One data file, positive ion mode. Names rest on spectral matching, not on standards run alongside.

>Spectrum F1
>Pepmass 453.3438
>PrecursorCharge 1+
453.3440 (999)(precursor)  435.3335 (367)(C24H43N4O3+ (loss of H2O))  209.1651 (328)(C12H21N2O+)  100.1121 (320)(C6H14N+)  210.1490 (279)(C12H20NO2+)
226.1916 (117)(C12H24N3O+)  182.1542 (105)(C11H20NO+)  336.2285 (96)(C18H30N3O3+ (loss of C6H15NO))  326.2805 (52)(C18H36N3O2+ (loss of C6H9NO2))  128.0707 (35)(C6H10NO2+)
139.0865 (34)(C7H11N2O+)  111.0441 (30)(C6H7O2+)  228.1597 (26)(C12H22NO3+)  83.0858 (25)(C6H11+)  127.0866 (20)(C6H11N2O+)
417.3237 (19)(C24H41N4O2+ (loss of 2 H2O))  227.1755 (19)(C12H23N2O2+)  335.2447 (16)(C18H31N4O2+ (loss of C6H14O2))
END
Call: Ion formula C24H45N4O4+; adduct and structure open. Likely class: Lactams. Retention 4.6 min.

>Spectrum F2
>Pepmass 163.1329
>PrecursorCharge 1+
117.0911 (999)(C6H13O2+ (loss of C2H6O))  89.0598 (629)(C4H9O2+ (loss of C4H10O))  135.0805 (24)  107.0857 (22)
END
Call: Likely formula C8H18O3 ([M+H]+, ion C8H19O3+). Retention 4.7 min.
Candidates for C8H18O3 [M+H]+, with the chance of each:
Diethylene glycol diethyl ether, CCOCCOCCOCC, p=0.31
2,2-diethoxy-1-methoxypropane, CCOC(C)(COC)OCC, p=0.12
1,1,2-triethoxyethane, CCOCC(OCC)OCC, p=0.05
1,1-diethoxy-3-methoxypropane, CCOC(CCOC)OCC, p=0.03
1,1-diethoxy-2-methoxypropane, CCOC(OCC)C(C)OC, p=0.03
something else, p=0.46

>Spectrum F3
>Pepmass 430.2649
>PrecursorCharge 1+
99.0441 (999)(C5H7O2+)  127.0755 (806)(C7H11O2+)  89.0598 (691)(C4H9O2+)  87.0442 (583)(C4H7O2+)  133.0860 (483)(C6H13O3+)
157.0862 (428)(C8H13O3+)  395.1337 (371)  395.2281 (325)(C18H35O9+ (loss of H2O + NH3))  131.0704 (253)(C6H11O3+)  201.1122 (248)(C10H17O4+)
349.1284 (234)  377.1228 (211)  377.1607 (166)  335.1129 (166)  367.1390 (164)
117.0548 (164)(C5H9O3+)  317.1023 (148)  331.1176 (145)
END
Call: Likely formula C18H36O10 ([M+NH4]+, ion C18H40NO10+). Retention 4.7 min.
Candidates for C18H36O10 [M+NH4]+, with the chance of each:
COC(=O)CCOCCOCCOCCOCCOCCOCCOCCO, p=0.25
something else, p=0.75

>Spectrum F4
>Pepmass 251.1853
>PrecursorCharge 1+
117.0911 (999)(C6H13O2+ (loss of C6H14O3))  251.1835 (228)(precursor)  83.0494 (184)(C5H7O+ (loss of C7H20O4))  175.1331 (121)(C9H19O3+ (loss of C3H8O2))  177.0910 (116)
149.0963 (101)(C10H13O+ (loss of C2H14O4))  159.0545 (93)  145.1014 (70)  99.0806 (65)(C6H11O+ (loss of C6H16O4))  107.0856 (58)(C8H11+ (loss of C4H16O5))
191.0695 (56)  135.0805 (56)(C9H11O+ (loss of C3H16O4))  115.0754 (55)(C6H11O2+ (loss of C6H16O3))  157.0499 (55)  145.0386 (55)
191.1055 (54)  205.1221 (52)  219.1150 (52)
END
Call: Likely formula C12H26O5 ([M+H]+, ion C12H27O5+). Likely class: Organooxygen compounds. Retention 4.7 min.

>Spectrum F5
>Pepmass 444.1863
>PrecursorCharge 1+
99.0441 (999)(C5H7O2+)  409.1495 (763)(C20H25O9+ (loss of H2O + NH3))  391.1390 (687)(C20H23O8+ (loss of 2 H2O + NH3))  89.0598 (634)(C4H9O2+)  363.1444 (587)(C19H23O7+ (loss of CH7NO3))
331.1177 (452)(C18H19O6+ (loss of C2H11NO4))  345.1335 (431)(C19H21O6+ (loss of CH9NO4))  133.0860 (410)(C6H13O3+)  349.1287 (409)(C18H21O7+ (loss of C2H9NO3))  117.0547 (382)(C5H9O3+)
303.1231 (340)(C17H19O5+ (loss of C3H11NO5))  377.1237 (337)(C19H21O8+ (loss of CH9NO2))  285.1124 (336)(C17H17O4+ (loss of C3H13NO6))  381.1555 (320)(C19H25O8+ (loss of CH5NO2))  373.1281 (319)(C20H21O7+ (loss of H9NO3))
317.1389 (295)(C18H21O5+ (loss of C2H9NO5))  359.1128 (285)(C19H19O7+ (loss of CH11NO3))  99.0805 (279)(C6H11O+)
END
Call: Likely formula C20H26O10 ([M+NH4]+, ion C20H30NO10+). Retention 4.8 min.

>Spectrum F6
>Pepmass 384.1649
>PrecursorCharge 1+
349.1297 (999)(C18H21O7+ (loss of H2O + NH3))  367.1411 (703)  303.1239 (537)(C17H19O5+ (loss of CH7NO3))  321.1349 (434)(C17H21O6+ (loss of CH5NO2))  331.1187 (425)(C18H19O6+ (loss of 2 H2O + NH3))
349.1667 (400)  331.1556 (343)  384.1681 (248)(precursor)  275.1290 (240)(C16H19O4+ (loss of C2H7NO4))  289.1085 (239)(C16H17O5+ (loss of C2H9NO3))
303.1605 (237)  257.1184 (228)(C16H17O3+ (loss of C2H9NO5))  229.1225 (205)(C15H17O2+ (loss of C3H9NO6))  285.1133 (203)(C17H17O4+ (loss of CH9NO4))  285.1496 (203)
243.1030 (201)  366.1559 (196)(C18H24NO7+ (loss of H2O))  215.1072 (194)(C14H15O2+ (loss of C4H11NO6))
END
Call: Likely formula C18H22O8 ([M+NH4]+, ion C18H26NO8+). Retention 4.8 min.

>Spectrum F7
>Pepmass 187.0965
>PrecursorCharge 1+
155.0703 (999)(C8H11O3+ (loss of CH4O))  187.0966 (572)(precursor)  111.0441 (319)(C6H7O2+ (loss of C3H8O2))  137.0598 (228)(C8H9O2+ (loss of CH6O2))  83.0493 (164)(C5H7O+ (loss of C4H8O3))
129.0546 (144)(C6H9O3+ (loss of C3H6O))  109.0649 (115)(C7H9O+ (loss of C2H6O3))  127.0754 (97)(C7H11O2+ (loss of C2H4O2))  115.0754 (82)(C6H11O2+ (loss of C3H4O2))  99.0805 (81)(C6H11O+ (loss of C3H4O3))
101.0598 (73)(C5H9O2+ (loss of C4H6O2))  103.0390 (56)(C4H7O3+ (loss of C5H8O))  89.0234 (55)(C3H5O3+ (loss of C6H10O))  81.0701 (49)(C6H9+ (loss of C3H6O4))  113.0597 (37)
143.0704 (29)
END
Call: Ion formula C9H15O4+; adduct and structure open. Retention 4.8 min.

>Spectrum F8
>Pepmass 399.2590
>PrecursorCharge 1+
133.0860 (999)(C6H13O3+)  89.0598 (930)(C4H9O2+)  99.0805 (360)(C6H11O+)  87.0442 (171)(C4H7O2+)  81.0701 (159)(C6H9+)
143.1068 (135)(C8H15O2+)  151.0966 (115)(C6H15O4+)  399.2645 (97)  231.1592 (69)  249.1700 (52)(C12H25O5+ (loss of C6H14O4))
364.1490 (51)  382.1551 (43)  187.1339 (37)  131.0704 (31)  83.0858 (30)
303.1258 (26)  177.1127 (25)  318.1441 (25)
END
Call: Ion formula C18H39O9+; adduct and structure open. Likely class: Organooxygen compounds. Retention 4.8 min.

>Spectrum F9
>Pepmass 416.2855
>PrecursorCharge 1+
89.0598 (999)(C4H9O2+)  133.0860 (916)(C6H13O3+)  143.1068 (624)(C8H15O2+)  99.0805 (608)(C6H11O+)  399.2589 (433)(C18H39O9+ (loss of NH3))
81.0701 (357)(C6H9+)  87.0442 (254)(C4H7O2+)  187.1329 (228)(C10H19O3+)  381.1571 (114)  151.0966 (107)(C6H15O4+)
177.1126 (101)(C8H17O4+)  363.1460 (94)  231.1588 (89)  249.1698 (88)  195.1227 (83)(C8H19O5+)
83.0857 (75)(C6H11+)  205.1441 (75)(C10H21O4+)  381.1186 (75)
END
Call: Likely formula C18H38O9 ([M+NH4]+, ion C18H42NO9+). Retention 4.8 min.

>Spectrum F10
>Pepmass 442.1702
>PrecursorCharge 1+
407.1330 (999)(C20H23O9+ (loss of H2O + NH3))  389.1605 (672)  361.1277 (640)(C19H21O7+ (loss of CH7NO3))  407.1727 (599)  389.1222 (560)(C20H21O8+ (loss of 2 H2O + NH3))
425.1362 (472)  379.1373 (466)  347.1122 (433)(C18H19O7+ (loss of C2H9NO3))  361.1657 (413)  301.1071 (396)(C17H17O5+ (loss of C3H11NO5))
343.1546 (389)  315.1227 (364)(C18H19O5+ (loss of C2H9NO5))  329.1390 (332)(C19H21O5+ (loss of CH7NO5))  371.1496 (329)  343.1174 (323)(C19H19O6+ (loss of CH9NO4))
329.1018 (301)(C18H17O6+ (loss of C2H11NO4))  375.1068 (289)(C19H19O8+ (loss of CH9NO2))  393.1151 (287)
END
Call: Likely formula C20H24O10 ([M+NH4]+, ion C20H28NO10+). Retention 4.8 min.

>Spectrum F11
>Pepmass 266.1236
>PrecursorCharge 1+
111.0439 (999)(C6H7O2+ (loss of C4H13NO5))  143.0701 (781)(C7H11O3+ (loss of C3H9NO4))  217.1069 (774)  187.0962 (510)(C9H15O4+ (loss of CH5NO3))  115.0752 (504)(C6H11O2+ (loss of C4H9NO5))
155.0701 (337)(C8H11O3+ (loss of C2H9NO4))  173.0806 (306)(C8H13O4+ (loss of C2H7NO3))  161.0806 (305)(C7H13O4+ (loss of C3H7NO3))  83.0491 (150)(C5H7O+ (loss of C5H13NO6))  129.0544 (129)(C6H9O3+ (loss of C4H11NO4))
249.1330 (108)  97.0647 (86)(C6H9O+ (loss of C4H11NO6))  157.0494 (61)(C7H9O4+ (loss of C3H11NO3))  199.0961 (50)  143.0339 (40)(C6H7O4+ (loss of C4H13NO3))
101.0596 (24)
END
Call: Ion formula C10H20NO7+; adduct and structure open. Retention 4.8 min.

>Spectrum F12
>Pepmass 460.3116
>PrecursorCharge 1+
89.0598 (999)(C4H9O2+)  133.0860 (633)(C6H13O3+)  443.2855 (378)(C20H43O10+ (loss of NH3))  99.0805 (376)(C6H11O+)  143.1068 (311)(C8H15O2+)
81.0701 (199)(C6H9+)  87.0442 (188)(C4H7O2+)  177.1124 (152)(C8H17O4+)  283.1754 (115)(C12H27O7+ (loss of C8H19NO3))  425.1393 (80)
379.1391 (79)  365.1238 (73)  407.1277 (71)  187.1331 (70)(C10H19O3+)  239.1490 (66)(C10H23O6+)
347.1126 (62)  393.1145 (56)  361.1280 (49)
END
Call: Likely formula C20H42O10 ([M+NH4]+, ion C20H46NO10+). Retention 4.9 min.

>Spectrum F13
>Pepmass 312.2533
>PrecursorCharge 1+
186.1490 (999)(C10H20NO2+ (loss of C8H14O))  276.2324 (499)(C18H30NO+ (loss of 2 H2O))  294.2430 (410)(C18H32NO2+ (loss of H2O))  168.1384 (199)(C10H18NO+ (loss of C8H16O2))  312.2524 (185)(precursor)
163.1330 (59)(C8H19O3+ (loss of C10H15N))  295.1176 (47)  138.1279 (38)  163.0392 (38)  294.1338 (37)
142.1228 (35)  277.1434 (34)  295.1544 (33)  277.1070 (31)  280.1181 (26)
249.1122 (24)  89.0598 (23)  109.1013 (23)
END
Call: Likely formula C18H33NO3 ([M+H]+, ion C18H34NO3+). Retention 4.9 min.

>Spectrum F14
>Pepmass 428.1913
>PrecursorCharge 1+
393.1561 (999)(C20H25O8+ (loss of H2O + NH3))  375.1456 (769)(C20H23O7+ (loss of 2 H2O + NH3))  347.1505 (599)(C19H23O6+ (loss of CH7NO3))  329.1397 (548)(C19H21O5+ (loss of CH9NO4))  393.1174 (463)
411.1726 (450)  315.1243 (423)  365.1237 (401)(C18H21O8+ (loss of C2H9NO))  347.1131 (389)(C18H19O7+ (loss of C2H11NO2))  333.1352 (384)
357.1347 (384)(C20H21O6+ (loss of H9NO3))  365.1619 (364)  287.1290 (345)(C17H19O4+ (loss of C3H11NO5))  269.1183 (333)(C17H17O3+ (loss of C3H13NO6))  301.1447 (325)(C18H21O4+ (loss of C2H9NO5))
361.1301 (301)  273.1133 (284)  301.1084 (260)(C17H17O5+ (loss of C3H13NO4))
END
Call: Likely formula C20H26O9 ([M+NH4]+, ion C20H30NO9+). Retention 4.9 min.

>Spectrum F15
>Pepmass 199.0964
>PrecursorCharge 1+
111.0441 (999)(C6H7O2+ (loss of C4H8O2))  121.0649 (187)(C8H9O+ (loss of C2H6O3))  155.0705 (171)(C8H11O3+ (loss of C2H4O))  139.0754 (160)(C8H11O2+ (loss of C2H4O2))  93.0700 (123)(C7H9+ (loss of C3H6O4))
153.0912 (95)(C9H13O2+ (loss of CH2O2))  149.0599 (92)(C9H9O2+ (loss of CH6O2))  89.0598 (90)(C4H9O2+ (loss of C6H6O2))  167.0705 (82)(C9H11O3+ (loss of CH4O))  97.0649 (75)(C6H9O+ (loss of C4H6O3))
111.0804 (75)(C7H11O+ (loss of C3H4O3))  107.0856 (73)(C8H11+ (loss of C2H4O4))  181.0863 (68)(C10H13O3+ (loss of H2O))  121.1012 (63)(C9H13+ (loss of CH2O4))  125.0597 (59)(C7H9O2+ (loss of C3H6O2))
95.0856 (54)(C7H11+ (loss of C3H4O4))  135.0804 (48)(C9H11O+ (loss of CH2O2 + H2O))  79.0545 (44)(C6H7+ (loss of C4H8O4))
END
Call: Ion formula C10H15O4+; adduct and structure open. Retention 4.9 min.

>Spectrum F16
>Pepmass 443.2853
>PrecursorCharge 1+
89.0598 (999)(C4H9O2+)  133.0860 (739)(C6H13O3+)  99.0805 (340)(C6H11O+)  87.0442 (159)(C4H7O2+)  81.0701 (127)(C6H9+)
177.1124 (114)(C8H17O4+)  195.1227 (88)(C8H19O5+)  143.1068 (72)(C8H15O2+)  151.0966 (59)(C6H15O4+)  443.2839 (57)(precursor)
408.1822 (41)  187.1329 (41)(C10H19O3+)  408.1256 (37)  231.1593 (36)  131.0704 (36)
380.1367 (27)  249.1700 (27)  390.1678 (25)
END
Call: Likely formula C20H42O10 ([M+H]+, ion C20H43O10+). Retention 5.0 min.
Candidates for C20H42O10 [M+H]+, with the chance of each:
CCC(CO)(COCCOCCOCCO)COCCOCCOCCOCCO (in silico), p=0.08
CCC(COCCOCCO)(COCCOCCO)COCCOCCOCCO, p=0.07
CCC(O)COCCOCCOCCOCCOCCOCCOCCOCCO, p=0.04
OCCOCCOCCOCCOCCCCC(O)COCCOCCOCCO (in silico), p=0.03
something else, p=0.78

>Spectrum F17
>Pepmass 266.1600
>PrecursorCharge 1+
217.1073 (999)(C10H17O5+ (loss of CH7NO))  111.0442 (880)(C6H7O2+ (loss of C5H17NO4))  143.0704 (688)(C7H11O3+ (loss of C4H13NO3))  187.0966 (602)(C9H15O4+ (loss of C2H9NO2))  161.0810 (589)(C7H13O4+ (loss of C4H11NO2))
115.0755 (518)(C6H11O2+ (loss of C5H13NO4))  155.0704 (366)(C8H11O3+ (loss of C3H13NO3))  173.0810 (343)(C8H13O4+ (loss of C3H11NO2))  129.0547 (302)(C6H9O3+ (loss of C5H15NO3))  249.1335 (150)(C11H21O6+ (loss of NH3))
83.0493 (130)(C5H7O+ (loss of C6H17NO5))  97.0649 (88)(C6H9O+ (loss of C5H15NO5))  157.0497 (74)  199.0966 (66)(C10H15O4+ (loss of CH9NO2))  101.0598 (27)
143.0343 (23)
END
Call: Likely formula C11H20O6 ([M+NH4]+, ion C11H24NO6+). Retention 5.0 min.
Candidates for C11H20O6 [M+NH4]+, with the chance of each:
6-O-[2-(2-hydroxyethoxy)ethyl] 1-O-methyl hexanedioate, COC(=O)CCCCC(=O)OCCOCCO (in silico), p=0.15
O=C(O)CCCCCC(=O)OCCOCCO (in silico), p=0.03
something else, p=0.82

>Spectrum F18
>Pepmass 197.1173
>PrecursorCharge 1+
179.1067 (999)(C11H15O2+ (loss of H2O))  197.1173 (901)(precursor)  135.1168 (561)(C10H15+ (loss of CH2O3))  107.0856 (363)(C8H11+ (loss of C3H6O3))  133.1012 (362)(C10H13+ (loss of CH2O2 + H2O))
161.0962 (300)(C11H13O+ (loss of 2 H2O))  93.0700 (112)(C7H9+ (loss of C4H8O3))  105.0700 (71)(C8H9+ (loss of C3H8O3))  137.0962 (57)(C9H13O+ (loss of C2H4O2))  151.1118 (56)(C10H15O+ (loss of CH2O2))
119.0856 (51)(C9H11+ (loss of C2H6O3))  91.0542 (49)(C7H7+ (loss of C4H10O3))  109.1013 (44)(C8H13+ (loss of C3H4O3))  121.0648 (41)(C8H9O+ (loss of C3H8O2))  95.0492 (37)(C6H7O+ (loss of C5H10O2))
137.0598 (36)(C8H9O2+ (loss of C3H8O))  109.0649 (35)(C7H9O+ (loss of C4H8O2))  81.0700 (21)(C6H9+ (loss of C5H8O3))
END
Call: Loliolide, C11H16O3, [M+H]+, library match (level 2). SMILES CC1(C)CC(O)CC2(C)OC(=O)C=C12. Retention 5.0 min.

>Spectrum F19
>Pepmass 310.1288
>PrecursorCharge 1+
102.0550 (999)(C4H8NO2+)  105.0336 (553)(C7H5O+)  188.0919 (135)(C8H14NO4+ (loss of C7H6O2))  310.1292 (130)(precursor)  206.0813 (125)(C11H12NO3+ (loss of C4H8O3))
120.0656 (84)(C4H10NO3+ (loss of C11H10O3))  87.0442 (46)(C4H7O2+)  142.0864 (40)(C7H12NO2+ (loss of C8H8O4))  112.0757 (36)  293.1418 (29)
84.0446 (27)  160.0757 (26)  278.1031 (25)  95.0492 (24)  170.0815 (22)
275.1285 (21)
END
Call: Likely formula C15H19NO6 ([M+H]+, ion C15H20NO6+). Retention 5.1 min.

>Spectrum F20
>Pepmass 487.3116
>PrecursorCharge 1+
89.0598 (999)(C4H9O2+)  133.0860 (701)(C6H13O3+)  99.0805 (309)(C6H11O+)  177.1124 (139)(C8H17O4+)  87.0442 (134)(C4H7O2+)
81.0701 (92)(C6H9+)  195.1227 (65)(C8H19O5+)  143.1068 (64)(C8H15O2+)  239.1490 (55)(C10H23O6+)  452.1604 (52)
151.0967 (50)(C6H15O4+)  487.3111 (47)(precursor)  187.1330 (41)(C10H19O3+)  434.1459 (35)  131.0704 (35)
406.1577 (34)  231.1590 (33)  109.0648 (32)
END
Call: Likely formula C22H46O11 ([M+H]+, ion C22H47O11+). Retention 5.1 min.

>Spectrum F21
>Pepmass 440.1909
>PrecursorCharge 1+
405.1555 (999)(C21H25O8+ (loss of H2O + NH3))  387.1436 (606)(C21H23O7+ (loss of 2 H2O + NH3))  359.1498 (581)(C20H23O6+ (loss of CH7NO3))  423.1696 (562)  341.1387 (382)(C20H21O5+ (loss of CH9NO4))
345.1342 (368)(C19H21O6+ (loss of C2H9NO3))  377.1606 (359)(C20H25O7+ (loss of CH5NO2))  327.1233 (349)(C19H19O5+ (loss of C2H11NO4))  313.1439 (310)(C19H21O4+ (loss of C2H9NO5))  299.1283 (307)(C18H19O4+ (loss of C3H11NO5))
440.1898 (294)(precursor)  391.1425 (274)  373.1291 (259)(C20H21O7+ (loss of CH9NO2))  387.1830 (257)  405.1150 (249)
241.1231 (217)(C16H17O2+ (loss of C5H13NO7))  253.1228 (215)  377.1224 (212)(C19H21O8+ (loss of C2H9NO))
END
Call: Likely formula C21H26O9 ([M+NH4]+, ion C21H30NO9+). Retention 5.1 min.

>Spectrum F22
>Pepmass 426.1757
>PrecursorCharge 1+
102.0550 (999)  391.1391 (910)(C20H23O8+ (loss of H2O + NH3))  409.1500 (634)(C20H25O9+ (loss of NH3))  345.1335 (551)(C19H21O6+ (loss of CH7NO3))  373.1278 (482)(C20H21O7+ (loss of 2 H2O + NH3))
373.1661 (472)  363.1446 (428)(C19H23O7+ (loss of CH5NO2))  391.1775 (410)  331.1180 (351)(C18H19O6+ (loss of C2H9NO3))  426.1766 (325)(precursor)
327.1230 (294)(C19H19O5+ (loss of CH9NO4))  345.1707 (282)  299.1281 (277)(C18H19O4+ (loss of C2H9NO5))  285.1124 (271)(C17H17O4+ (loss of C3H11NO5))  377.1225 (270)(C19H21O8+ (loss of CH7NO))
359.1130 (267)(C19H19O7+ (loss of CH9NO2))  327.1598 (261)  107.0493 (257)(C7H7O+)
END
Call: Ion formula C20H28NO9+; adduct and structure open. Retention 5.1 min.

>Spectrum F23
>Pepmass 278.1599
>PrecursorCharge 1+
261.1334 (999)(C12H21O6+ (loss of NH3))  155.0703 (630)  173.0809 (369)(C8H13O4+ (loss of C4H11NO2))  111.0441 (87)(C6H7O2+ (loss of C6H17NO4))  121.1012 (75)(C9H13+ (loss of C3H11NO6))
217.1071 (74)(C10H17O5+ (loss of C2H7NO))  89.0597 (34)  83.0493 (33)  129.0546 (25)  127.0753 (23)
149.0961 (22)  124.1121 (22)
END
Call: Ion formula C12H24NO6+; adduct and structure open. Retention 5.1 min.

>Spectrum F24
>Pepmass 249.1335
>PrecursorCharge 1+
111.0441 (999)(C6H7O2+ (loss of C5H14O4))  115.0754 (698)(C6H11O2+ (loss of C5H10O4))  143.0704 (487)(C7H11O3+ (loss of C4H10O3))  155.0703 (460)(C8H11O3+ (loss of C3H10O3))  217.1074 (445)(C10H17O5+ (loss of CH4O))
187.0966 (424)(C9H15O4+ (loss of C2H6O2))  129.0546 (421)(C6H9O3+ (loss of C5H12O3))  161.0810 (409)(C7H13O4+ (loss of C4H8O2))  173.0810 (306)(C8H13O4+ (loss of C3H8O2))  83.0493 (221)(C5H7O+ (loss of C6H14O5))
157.0497 (187)  97.0649 (121)(C6H9O+ (loss of C5H12O5))  199.0965 (50)(C10H15O4+ (loss of CH6O2))  101.0597 (40)(C5H9O2+ (loss of C6H12O4))  143.0340 (37)
189.0902 (35)  133.0496 (32)  187.1318 (31)
END
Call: Likely formula C11H20O6 ([M+H]+, ion C11H21O6+). Retention 5.2 min.
Candidates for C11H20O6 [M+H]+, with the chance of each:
6-O-[2-(2-hydroxyethoxy)ethyl] 1-O-methyl hexanedioate, COC(=O)CCCCC(=O)OCCOCCO (in silico), p=0.13
O=C(O)CCCCCC(=O)OCCOCCO (in silico), p=0.04
something else, p=0.83

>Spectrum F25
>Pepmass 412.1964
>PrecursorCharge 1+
377.1601 (999)(C20H25O7+ (loss of H2O + NH3))  359.1494 (678)(C20H23O6+ (loss of 2 H2O + NH3))  331.1544 (588)(C19H23O5+ (loss of CH7NO3))  377.1221 (547)  395.1714 (532)(C20H27O8+ (loss of NH3))
313.1439 (420)(C19H21O4+ (loss of CH9NO4))  395.1329 (407)  349.1653 (357)(C19H25O6+ (loss of CH5NO2))  349.1280 (352)(C18H21O7+ (loss of C2H9NO))  317.1390 (340)(C18H21O5+ (loss of C2H9NO3))
299.1282 (339)(C18H19O4+ (loss of C2H11NO4))  99.0441 (324)(C5H7O2+)  271.1329 (310)(C17H19O3+ (loss of C3H11NO5))  331.1179 (310)(C18H19O6+ (loss of C2H11NO2))  102.0550 (308)
285.1487 (278)(C18H21O3+ (loss of C2H9NO5))  341.1386 (261)(C20H21O5+ (loss of H9NO3))  359.1115 (239)
END
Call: Ion formula C20H30NO8+; adduct and structure open. Retention 5.2 min.

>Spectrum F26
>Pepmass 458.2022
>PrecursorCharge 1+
423.1656 (999)(C21H27O9+ (loss of H2O + NH3))  405.1552 (931)(C21H25O8+ (loss of 2 H2O + NH3))  377.1603 (681)(C20H25O7+ (loss of CH7NO3))  345.1336 (642)(C19H21O6+ (loss of C2H11NO4))  359.1497 (565)(C20H23O6+ (loss of CH9NO4))
391.1393 (561)(C20H23O8+ (loss of CH9NO2))  363.1447 (544)(C19H23O7+ (loss of C2H9NO3))  89.0598 (485)(C4H9O2+)  317.1386 (473)(C18H21O5+ (loss of C3H11NO5))  373.1286 (445)(C20H21O7+ (loss of CH11NO3))
299.1284 (427)(C18H19O4+ (loss of C3H13NO6))  327.1230 (426)(C19H19O5+ (loss of C2H13NO5))  285.1122 (387)  409.1559 (380)  257.1174 (380)
133.0861 (375)(C6H13O3+)  87.0442 (367)(C4H7O2+)  377.1220 (364)(C19H21O8+ (loss of C2H11NO2))
END
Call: Ion formula C21H32NO10+; adduct and structure open. Retention 5.2 min.

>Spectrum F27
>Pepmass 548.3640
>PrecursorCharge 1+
89.0598 (999)(C4H9O2+)  133.0860 (609)(C6H13O3+)  99.0805 (318)(C6H11O+)  143.1068 (202)(C8H15O2+)  531.3378 (200)(C24H51O12+ (loss of NH3))
87.0442 (188)(C4H7O2+)  177.1123 (159)(C8H17O4+)  81.0701 (140)(C6H9+)  187.1330 (84)(C10H19O3+)  327.2016 (46)(C14H31O8+)
131.0703 (41)(C6H11O3+)  107.0703 (34)  141.0909 (28)  83.0857 (28)  113.0961 (27)
371.2284 (27)  85.0650 (24)  221.1384 (24)
END
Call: Likely formula C24H50O12 ([M+NH4]+, ion C24H54NO12+). Likely class: Organooxygen compounds. Retention 5.2 min.

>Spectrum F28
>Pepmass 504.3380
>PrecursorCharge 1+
89.0598 (999)(C4H9O2+)  133.0860 (961)(C6H13O3+)  99.0805 (300)(C6H11O+)  143.1068 (287)(C8H15O2+)  487.3115 (205)(C22H47O11+ (loss of NH3))
81.0701 (197)(C6H9+)  87.0442 (187)(C4H7O2+)  177.1123 (121)(C8H17O4+)  231.1592 (118)(C12H23O4+)  187.1329 (106)(C10H19O3+)
151.0968 (79)(C6H15O4+)  195.1228 (63)(C8H19O5+)  293.1959 (62)  337.2224 (44)  131.0705 (42)(C6H11O3+)
451.1554 (41)  437.1457 (39)  419.1295 (38)
END
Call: Likely formula C22H46O11 ([M+NH4]+, ion C22H50NO11+). Retention 5.2 min.

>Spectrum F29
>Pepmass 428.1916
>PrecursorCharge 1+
393.1549 (999)(C20H25O8+ (loss of H2O + NH3))  347.1492 (597)(C19H23O6+ (loss of CH7NO3))  375.1440 (594)(C20H23O7+ (loss of 2 H2O + NH3))  411.1657 (462)(C20H27O9+ (loss of NH3))  315.1228 (425)(C18H19O5+ (loss of C2H11NO4))
329.1386 (406)(C19H21O5+ (loss of CH9NO4))  333.1336 (396)(C18H21O6+ (loss of C2H9NO3))  365.1605 (385)(C19H25O7+ (loss of CH5NO2))  287.1280 (375)(C17H19O4+ (loss of C3H11NO5))  361.1286 (343)(C19H21O7+ (loss of CH9NO2))
301.1438 (316)(C18H21O4+ (loss of C2H9NO5))  379.1400 (295)(C19H23O8+ (loss of CH7NO))  273.1124 (292)  393.1153 (282)  269.1174 (272)(C17H17O3+ (loss of C3H13NO6))
227.1071 (261)(C15H15O2+)  343.1179 (261)(C19H19O6+ (loss of CH11NO3))  301.1072 (260)(C17H17O5+ (loss of C3H13NO4))
END
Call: Likely formula C20H26O9 ([M+NH4]+, ion C20H30NO9+). Retention 5.2 min.

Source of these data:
Source given for the study: environmental samples
Acquired on: Q Exactive
Study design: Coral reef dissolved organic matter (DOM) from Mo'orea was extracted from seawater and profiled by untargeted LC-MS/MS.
Method: Q Exactive LC-MS/MS, PPL extract
Material: seawater DOM (PPL extract)
Setting: coral reef, Mo'orea
Title: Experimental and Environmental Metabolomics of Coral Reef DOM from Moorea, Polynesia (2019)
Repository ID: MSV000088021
